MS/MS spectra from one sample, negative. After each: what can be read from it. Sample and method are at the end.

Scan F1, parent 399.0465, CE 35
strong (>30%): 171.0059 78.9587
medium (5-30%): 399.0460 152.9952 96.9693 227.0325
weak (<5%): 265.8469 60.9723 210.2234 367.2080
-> The ion is C9H21O13P2-. (p = 0.90). RT 362 s.
Peaks:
- m/z 78.9587 O3P-
- m/z 96.9693 H2O4P-
- m/z 152.9952 C3H6O5P-
- m/z 171.0059 C3H8O6P-
- m/z 227.0325 C6H12O7P-
- m/z 399.0460 C9H21O13P2- precursor

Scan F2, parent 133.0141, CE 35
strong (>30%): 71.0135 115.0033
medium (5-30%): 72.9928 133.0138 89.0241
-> The ion is C4H5O5-. Likely class: Hydroxy acids and derivatives. (p = 1.00). RT 363 s.
Peaks:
- m/z 71.0135 C3H3O2- (loss of CH2O3)
- m/z 72.9928 C2HO3- (loss of C2H4O2)
- m/z 89.0241 C3H5O3- (loss of CO2)
- m/z 115.0033 C4H3O4- (loss of H2O)
- m/z 133.0138 C4H5O5- precursor

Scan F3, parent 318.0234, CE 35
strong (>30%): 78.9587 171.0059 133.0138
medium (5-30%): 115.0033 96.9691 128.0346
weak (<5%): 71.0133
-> Best formula C7H14NO11P as [M-H]-; not identified further. RT 364 s.
Peaks:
- m/z 71.0133 C3H3O2-
- m/z 78.9587 O3P-
- m/z 96.9691 H2O4P-
- m/z 115.0033 C4H3O4-
- m/z 128.0346 C5H6NO3-
- m/z 133.0138 C4H5O5-
- m/z 171.0059 C3H8O6P-

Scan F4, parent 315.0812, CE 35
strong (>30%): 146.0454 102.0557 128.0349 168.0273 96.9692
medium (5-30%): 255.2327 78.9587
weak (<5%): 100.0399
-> The ion is C10H16N2NaO8-. Likely class: Carboxylic acids and derivatives. This ion alone may not settle the call. (p = 0.96). RT 365 s.
Peaks:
- m/z 100.0399 C4H6NO2-
- m/z 102.0557 C4H8NO2-
- m/z 128.0349 C5H6NO3-
- m/z 146.0454 C5H8NO4-
- m/z 168.0273 C5H7NNaO4-

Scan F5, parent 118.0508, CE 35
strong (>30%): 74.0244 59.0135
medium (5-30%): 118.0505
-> The ion is C4H8NO3-. Likely class: Carboxylic acids and derivatives. (p = 1.00). RT 366 s.
Peaks:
- m/z 59.0135 C2H3O2- (loss of C2H5NO)
- m/z 74.0244 C2H4NO2- (loss of C2H4O)
- m/z 118.0505 C4H8NO3- precursor

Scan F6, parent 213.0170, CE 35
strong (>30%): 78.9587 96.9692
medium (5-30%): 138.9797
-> The ion is C5H10O7P-. (p = 1.00). RT 366 s.
Peaks:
- m/z 78.9587 O3P-
- m/z 96.9692 H2O4P-
- m/z 138.9797 C2H4O5P- (loss of C3H6O2)

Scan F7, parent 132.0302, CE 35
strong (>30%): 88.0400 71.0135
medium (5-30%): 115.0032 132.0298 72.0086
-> [M-H]- of C4H7NO4: Aspartic acid, NC(CC(=O)O)C(=O)O. Likely class: Carboxylic acids and derivatives. (p = 0.97). RT 367 s.
Peaks:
- m/z 71.0135 C3H3O2- (loss of CH3NO2)
- m/z 72.0086 C2H2NO2- (loss of C2H4O2)
- m/z 88.0400 C3H6NO2- (loss of CO2)
- m/z 115.0032 C4H3O4- (loss of NH3)
- m/z 132.0298 C4H6NO4- precursor
Structure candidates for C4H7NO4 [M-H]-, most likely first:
- 0.97 Aspartic acid, NC(CC(=O)O)C(=O)O
- 0.03 other

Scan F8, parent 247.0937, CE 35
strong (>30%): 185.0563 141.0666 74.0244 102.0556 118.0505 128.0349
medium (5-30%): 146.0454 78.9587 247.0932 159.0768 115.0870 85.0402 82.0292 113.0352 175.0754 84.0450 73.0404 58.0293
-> Likely formula C9H16N2O6 ([M-H]-, ion C9H15N2O6-). Likely class: Carboxylic acids and derivatives. (p = 0.99). RT 367 s.
Peaks:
- m/z 58.0293 C2H4NO-
- m/z 73.0404 C2H5N2O-
- m/z 74.0244 C2H4NO2-
- m/z 82.0292 C4H4NO-
- m/z 84.0450 C4H6NO-
- m/z 85.0402 C3H5N2O-
- m/z 102.0556 C4H8NO2-
- m/z 113.0352 C4H5N2O2-
- m/z 115.0870 C5H11N2O-
- m/z 118.0505 C4H8NO3-
- m/z 128.0349 C5H6NO3-
- m/z 141.0666 C6H9N2O2-
- m/z 146.0454 C5H8NO4-
- m/z 159.0768 C6H11N2O3- (loss of C3H4O3)
- m/z 185.0563 C7H9N2O4- (loss of C2H6O2)
- m/z 247.0932 C9H15N2O6- precursor
Structure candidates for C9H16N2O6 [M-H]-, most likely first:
- 0.18 Thr-Glu, CC(O)C(N)C(=O)NC(CCC(=O)O)C(=O)O
- 0.12 Glu-Thr, CC(O)C(NC(=O)C(N)CCC(=O)O)C(=O)O
- 0.70 other

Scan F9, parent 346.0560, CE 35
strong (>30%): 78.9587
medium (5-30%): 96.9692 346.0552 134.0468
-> C10H14N5O7P, seen as [M-H]-. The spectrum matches adenosine 5'-monophosphate, Nc1ncnc2c1ncn2C1OC(COP(=O)(O)O)C(O)C1O (MSI level 2). The isomer 3'-AMP (Nc1ncnc2c1ncn2C1OC(CO)C(OP(=O)(O)O)C1O) fits about as well. RT 368 s.
Peaks:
- m/z 78.9587 O3P-
- m/z 96.9692 H2O4P-
- m/z 134.0468 C5H4N5-
- m/z 346.0552 C10H13N5O7P- precursor

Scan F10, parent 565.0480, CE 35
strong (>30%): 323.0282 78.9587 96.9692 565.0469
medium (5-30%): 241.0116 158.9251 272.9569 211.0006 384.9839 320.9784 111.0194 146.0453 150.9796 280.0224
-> Level 2: Uridine diphosphate glucose | C15H24N2O17P2 | [M-H]- | C(O)C1OC(OP(=O)(O)OP(=O)(O)OCC2OC(n3ccc(O)nc3=O)C(O)C2O)C(O)C(O)C1O No standard was run, so an isomer is possible. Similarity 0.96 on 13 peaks. RT 369 s.
Peaks:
- m/z 78.9587 O3P-
- m/z 96.9692 H2O4P-
- m/z 111.0194 C4H3N2O2-
- m/z 150.9796 C3H4O5P-
- m/z 211.0006 C5H8O7P-
- m/z 241.0116 C6H10O8P-
- m/z 280.0224 C8H11NO8P-
- m/z 384.9839 C9H11N2O11P2-
- m/z 565.0469 C15H23N2O17P2- precursor

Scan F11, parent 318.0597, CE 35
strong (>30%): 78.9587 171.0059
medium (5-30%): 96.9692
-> Likely formula C8H18NO10P ([M-H]-, ion C8H17NO10P-). (p = 0.97). RT 369 s.
Peaks:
- m/z 78.9587 O3P-
- m/z 96.9692 H2O4P-
- m/z 171.0059 C3H8O6P-

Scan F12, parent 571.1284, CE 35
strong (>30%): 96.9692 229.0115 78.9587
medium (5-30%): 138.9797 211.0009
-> Tentative composition C17H32O19P-. This ion alone may not settle the call. (p = 0.86). RT 371 s.
Peaks:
- m/z 78.9587 O3P-
- m/z 96.9692 H2O4P-
- m/z 138.9797 C2H4O5P-
- m/z 211.0009 C5H8O7P-
- m/z 229.0115 C5H10O8P-

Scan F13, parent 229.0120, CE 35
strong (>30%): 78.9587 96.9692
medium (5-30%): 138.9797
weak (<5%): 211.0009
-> The ion is C5H10O8P-. (p = 1.00). RT 372 s.
Peaks:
- m/z 78.9587 O3P-
- m/z 96.9692 H2O4P-
- m/z 138.9797 C2H4O5P- (loss of C3H6O3)
- m/z 211.0009 C5H8O7P- (loss of H2O)

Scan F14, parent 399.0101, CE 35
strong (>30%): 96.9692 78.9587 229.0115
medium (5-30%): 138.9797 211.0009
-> Likely formula C8H18O14P2 ([M-H]-, ion C8H17O14P2-). Likely class: Organooxygen compounds. (p = 0.98). RT 373 s.
Peaks:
- m/z 78.9587 O3P-
- m/z 96.9692 H2O4P-
- m/z 138.9797 C2H4O5P-
- m/z 211.0009 C5H8O7P-
- m/z 229.0115 C5H10O8P-
Structure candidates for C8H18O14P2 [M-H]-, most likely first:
- 0.19 O=C(C(O)C(O)COP(=O)(O)O)C(O)C(O)C(O)COP(=O)(O)O (in silico)
- 0.04 O=P(O)(O)OCC(O)C(O)C1OC(OP(=O)(O)O)C(O)C(O)C1O
- 0.77 other

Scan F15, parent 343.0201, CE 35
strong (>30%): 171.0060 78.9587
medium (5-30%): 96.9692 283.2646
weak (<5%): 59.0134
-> Tentative composition C6H17O12P2-. (p = 0.86). RT 373 s.
Peaks:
- m/z 59.0134 C2H3O2-
- m/z 78.9587 O3P-
- m/z 96.9692 H2O4P-
- m/z 171.0060 C3H8O6P-

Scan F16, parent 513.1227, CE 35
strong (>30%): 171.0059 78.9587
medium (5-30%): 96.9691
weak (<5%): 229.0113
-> The ion is best explained as C15H30O17P-. RT 375 s.
Peaks:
- m/z 78.9587 O3P-
- m/z 96.9691 H2O4P-
- m/z 171.0059 C3H8O6P-
- m/z 229.0113 C5H10O8P-

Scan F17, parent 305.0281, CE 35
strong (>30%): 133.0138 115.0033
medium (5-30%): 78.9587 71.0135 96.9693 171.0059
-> Tentative composition C7H14O11P-. (p = 0.50). RT 375 s.
Peaks:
- m/z 71.0135 C3H3O2-
- m/z 78.9587 O3P-
- m/z 96.9693 H2O4P-
- m/z 115.0033 C4H3O4-
- m/z 133.0138 C4H5O5-
- m/z 171.0059 C3H8O6P-

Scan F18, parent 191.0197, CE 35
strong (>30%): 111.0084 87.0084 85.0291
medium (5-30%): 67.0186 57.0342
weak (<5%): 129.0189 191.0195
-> Neutral formula C6H8O7 ([M-H]-); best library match Citric acid, SMILES O=C(O)C(O)(CC(=O)O)CC(=O)O. Belongs to Organic acids and derivatives / Carboxylic acids and derivatives. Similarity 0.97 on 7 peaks. RT 376 s.
Peaks:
- m/z 57.0342 C3H5O-
- m/z 67.0186 C4H3O-
- m/z 85.0291 C4H5O2-
- m/z 87.0084 C3H3O3-
- m/z 111.0084 C5H3O3- (loss of CH4O4)
- m/z 129.0189 C5H5O4- (loss of CH2O3)
- m/z 191.0195 C6H7O7- precursor

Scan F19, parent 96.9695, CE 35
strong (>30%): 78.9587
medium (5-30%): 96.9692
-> The ion is H2O4P-. May be an in-source fragment. (p = 0.96). RT 376 s.
Peaks:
- m/z 78.9587 O3P- (loss of H2O)
- m/z 96.9692 H2O4P- precursor

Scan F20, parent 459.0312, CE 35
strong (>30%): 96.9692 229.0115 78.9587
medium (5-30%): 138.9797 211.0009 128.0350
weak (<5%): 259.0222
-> The ion is C10H21O16P2-. (p = 0.97). RT 376 s.
Peaks:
- m/z 78.9587 O3P-
- m/z 96.9692 H2O4P-
- m/z 138.9797 C2H4O5P-
- m/z 211.0009 C5H8O7P-
- m/z 229.0115 C5H10O8P-
- m/z 259.0222 C6H12O9P-

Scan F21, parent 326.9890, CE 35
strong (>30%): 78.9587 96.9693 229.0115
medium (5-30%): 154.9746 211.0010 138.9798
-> The ion is C5H13O12P2-. (p = 0.99). RT 377 s.
Peaks:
- m/z 78.9587 O3P-
- m/z 96.9693 H2O4P-
- m/z 138.9798 C2H4O5P-
- m/z 154.9746 C2H4O6P-
- m/z 229.0115 C5H10O8P- (loss of H3PO4)

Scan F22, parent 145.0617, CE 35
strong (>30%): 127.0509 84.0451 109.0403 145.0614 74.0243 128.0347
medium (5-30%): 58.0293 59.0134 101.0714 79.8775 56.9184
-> [M-H]- of Glutamine (C5H10N2O3); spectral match. N=C(O)CCC(N)C(=O)O. (Organic acids and derivatives / Carboxylic acids and derivatives). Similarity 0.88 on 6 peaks. RT 377 s.
Peaks:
- m/z 74.0243 C2H4NO2- glycinate
- m/z 84.0451 C4H6NO- (loss of CH3NO2)
- m/z 101.0714 C4H9N2O- (loss of CO2)
- m/z 109.0403 C5H5N2O- (loss of 2 H2O)
- m/z 127.0509 C5H7N2O2- (loss of H2O)
- m/z 128.0347 C5H6NO3- (loss of NH3)
- m/z 145.0614 C5H9N2O3- precursor

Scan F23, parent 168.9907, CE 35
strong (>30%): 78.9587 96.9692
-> Likely formula C3H7O6P ([M-H]-, ion C3H6O6P-). (p = 0.98). RT 378 s.
Peaks:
- m/z 78.9587 O3P- (loss of C3H6O3)
- m/z 96.9692 H2O4P- (loss of C3H4O2)
Structure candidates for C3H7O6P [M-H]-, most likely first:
- 0.26 Dihydroxyacetone phosphate, O=C(CO)COP(=O)(O)O
- 0.24 Glyceraldehyde 3-phosphate, O=CC(O)COP(=O)(O)O
- 0.50 other

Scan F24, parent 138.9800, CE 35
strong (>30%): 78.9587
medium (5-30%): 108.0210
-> The ion is C2H4O5P-. (p = 1.00). RT 378 s.
Peaks:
- m/z 78.9587 O3P- (loss of C2H4O2)

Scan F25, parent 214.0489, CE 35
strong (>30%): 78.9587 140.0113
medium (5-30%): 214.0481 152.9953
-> The ion is C5H13NO6P-. Likely class: Glycerophospholipids. (p = 1.00). RT 381 s.
Peaks:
- m/z 78.9587 O3P-
- m/z 140.0113 C2H7NO4P- (loss of C3H6O2)
- m/z 152.9953 C3H6O5P- (loss of C2H7NO)
- m/z 214.0481 C5H13NO6P- precursor

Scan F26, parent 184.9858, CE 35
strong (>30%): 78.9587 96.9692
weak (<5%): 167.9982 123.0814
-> The ion is C3H6O7P-. (p = 1.00). RT 382 s.
Peaks:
- m/z 78.9587 O3P-
- m/z 96.9692 H2O4P- (loss of C3H4O3)

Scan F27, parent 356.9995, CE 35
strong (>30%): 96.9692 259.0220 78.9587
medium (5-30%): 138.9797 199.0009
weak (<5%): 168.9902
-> The ion is C6H15O13P2-. (p = 0.99). RT 383 s.
Peaks:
- m/z 78.9587 O3P-
- m/z 96.9692 H2O4P-
- m/z 138.9797 C2H4O5P-
- m/z 168.9902 C3H6O6P-
- m/z 199.0009 C4H8O7P-
- m/z 259.0220 C6H12O9P- (loss of H3PO4)

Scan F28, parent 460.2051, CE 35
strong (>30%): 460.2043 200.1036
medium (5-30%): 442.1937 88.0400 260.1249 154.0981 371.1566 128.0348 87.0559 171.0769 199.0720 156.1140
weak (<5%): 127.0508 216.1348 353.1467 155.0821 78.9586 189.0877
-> Likely formula C18H31N5O9 ([M-H]-, ion C18H30N5O9-). Likely class: Carboxylic acids and derivatives. (p = 0.98). RT 386 s.
Peaks:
- m/z 87.0559 C3H7N2O-
- m/z 88.0400 C3H6NO2-
- m/z 127.0508 C5H7N2O2-
- m/z 128.0348 C5H6NO3-
- m/z 154.0981 C7H12N3O-
- m/z 155.0821 C7H11N2O2-
- m/z 156.1140 C7H14N3O-
- m/z 171.0769 C7H11N2O3-
- m/z 189.0877 C7H13N2O4-
- m/z 199.0720 C8H11N2O4-
- m/z 200.1036 C8H14N3O3-
- m/z 216.1348 C9H18N3O3-
- m/z 260.1249 C10H18N3O5-
- m/z 371.1566 C15H23N4O7- (loss of C3H7NO2)
- m/z 442.1937 C18H28N5O8- (loss of H2O)
- m/z 460.2043 C18H30N5O9- precursor
Structure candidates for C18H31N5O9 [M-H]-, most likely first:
- 0.34 Ala-gamma-Glu-meso-Dap-Ala, CC(N)C(=O)NC(CCC(=O)NC(CCCC(N)C(=O)O)C(=O)NC(C)C(=O)O)C(=O)O
- 0.66 other

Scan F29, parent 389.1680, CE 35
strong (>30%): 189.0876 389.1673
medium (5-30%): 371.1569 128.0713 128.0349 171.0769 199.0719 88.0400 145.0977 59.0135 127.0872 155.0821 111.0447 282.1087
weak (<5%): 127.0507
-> Likely formula C15H26N4O8 ([M-H]-, ion C15H25N4O8-). (p = 0.98). RT 389 s.
Peaks:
- m/z 59.0135 C2H3O2-
- m/z 88.0400 C3H6NO2-
- m/z 111.0447 C6H7O2-
- m/z 127.0507 C5H7N2O2-
- m/z 127.0872 C6H11N2O-
- m/z 128.0349 C5H6NO3-
- m/z 128.0713 C6H10NO2-
- m/z 145.0977 C6H13N2O2-
- m/z 155.0821 C7H11N2O2-
- m/z 171.0769 C7H11N2O3-
- m/z 189.0876 C7H13N2O4-
- m/z 199.0719 C8H11N2O4-
- m/z 282.1087 C12H16N3O5-
- m/z 371.1569 C15H23N4O7- (loss of H2O)
- m/z 389.1673 C15H25N4O8- precursor
Structure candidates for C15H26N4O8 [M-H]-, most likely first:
- 0.45 alanyl-gamma-glutamyl-meso-diaminopimelic acid, CC(N)C(=O)NC(CCC(=O)NC(CCCC(N)C(=O)O)C(=O)O)C(=O)O
- 0.17 CC(N)C(=O)NC(CCC(=O)O)C(=O)NC(CCCC(N)C(=O)O)C(=O)O
- 0.38 other

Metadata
Sample origin: Vibrio cholerae
MS platform: Thermo Fusion Orbitrap
Method: hilic neg
Material: bacterial cells
Strain: N16961 background
Run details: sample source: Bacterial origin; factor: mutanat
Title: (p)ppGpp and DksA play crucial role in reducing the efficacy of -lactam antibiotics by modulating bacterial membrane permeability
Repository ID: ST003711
